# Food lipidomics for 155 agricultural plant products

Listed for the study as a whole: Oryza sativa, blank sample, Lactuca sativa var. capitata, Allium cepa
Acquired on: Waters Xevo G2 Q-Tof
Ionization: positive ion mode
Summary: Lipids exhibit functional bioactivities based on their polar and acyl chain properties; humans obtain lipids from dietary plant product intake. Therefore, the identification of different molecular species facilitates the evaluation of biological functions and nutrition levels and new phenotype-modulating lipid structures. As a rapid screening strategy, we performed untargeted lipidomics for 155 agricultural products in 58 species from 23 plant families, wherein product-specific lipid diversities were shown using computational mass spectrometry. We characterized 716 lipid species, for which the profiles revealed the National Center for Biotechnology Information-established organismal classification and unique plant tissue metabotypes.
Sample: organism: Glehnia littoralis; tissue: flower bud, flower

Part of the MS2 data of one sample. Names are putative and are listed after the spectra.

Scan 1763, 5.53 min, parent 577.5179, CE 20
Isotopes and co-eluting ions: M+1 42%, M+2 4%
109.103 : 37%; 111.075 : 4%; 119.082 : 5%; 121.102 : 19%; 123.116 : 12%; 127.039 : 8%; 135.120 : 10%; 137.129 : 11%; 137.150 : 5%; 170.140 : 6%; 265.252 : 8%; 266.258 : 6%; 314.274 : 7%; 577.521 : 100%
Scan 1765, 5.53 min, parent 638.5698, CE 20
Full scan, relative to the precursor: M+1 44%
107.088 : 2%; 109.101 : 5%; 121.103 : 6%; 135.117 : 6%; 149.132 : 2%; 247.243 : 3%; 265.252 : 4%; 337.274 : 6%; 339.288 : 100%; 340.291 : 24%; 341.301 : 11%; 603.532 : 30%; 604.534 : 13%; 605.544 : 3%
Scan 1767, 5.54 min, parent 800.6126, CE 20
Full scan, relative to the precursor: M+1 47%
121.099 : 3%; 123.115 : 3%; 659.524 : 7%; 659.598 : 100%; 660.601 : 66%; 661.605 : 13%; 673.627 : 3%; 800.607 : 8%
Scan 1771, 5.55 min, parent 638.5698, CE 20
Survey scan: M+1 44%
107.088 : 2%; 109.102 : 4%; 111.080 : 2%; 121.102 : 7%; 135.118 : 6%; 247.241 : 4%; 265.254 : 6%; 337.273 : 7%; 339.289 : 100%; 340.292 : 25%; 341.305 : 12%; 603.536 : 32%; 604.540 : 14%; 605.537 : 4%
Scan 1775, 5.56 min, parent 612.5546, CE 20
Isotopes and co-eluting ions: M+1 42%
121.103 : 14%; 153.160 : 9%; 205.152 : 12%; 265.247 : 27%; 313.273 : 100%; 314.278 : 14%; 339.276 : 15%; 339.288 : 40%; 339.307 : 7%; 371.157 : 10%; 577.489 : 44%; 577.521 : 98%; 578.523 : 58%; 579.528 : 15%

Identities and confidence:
1763 (577.5179): Composition C37H69O4+; not identified further.
Peaks:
- 109.103 C8H13+
- 121.102 C9H13+
- 127.039 C6H7O3+
- 265.252 C18H33O+
- 577.521 precursor
1765 (638.5698): Level 3: DG 18:1_18:1 | C39H72O5 | [M+NH4]+.
Peaks:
- 109.101 C8H13+
- 121.103 C9H13+
- 135.117 C10H15+
- 265.252 C18H33O+
- 337.274 C21H37O3+
- 339.288 C21H39O3+
- 603.532 C39H71O4+
1767 (800.6126): PE 40:2, C45H86NO8P, [M+H]+; phosphatidylethanolamine by its class-specific fragments. Sum composition; the individual chains are not resolved.
Peaks:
- 659.598 C43H79O4+
1771 (638.5698): diacylglycerol; DG 18:1_18:1; C39H72O5; [M+NH4]+.
Peaks:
- 109.102 C8H13+
- 121.102 C9H13+
- 135.118 C10H15+
- 247.241 C18H31+
- 265.254 C18H33O+
- 337.273 C21H37O3+
- 339.289 C21H39O3+
- 341.305 C21H41O3+
- 603.536 C39H71O4+
1775 (612.5546): Level 3: DG 16:0_18:1 | C37H70O5 | [M+NH4]+. Double-bond positions are not determined.
Peaks:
- 121.103 C9H13+
- 313.273 C19H37O3+
- 339.288 C21H39O3+
- 577.521 C37H69O4+
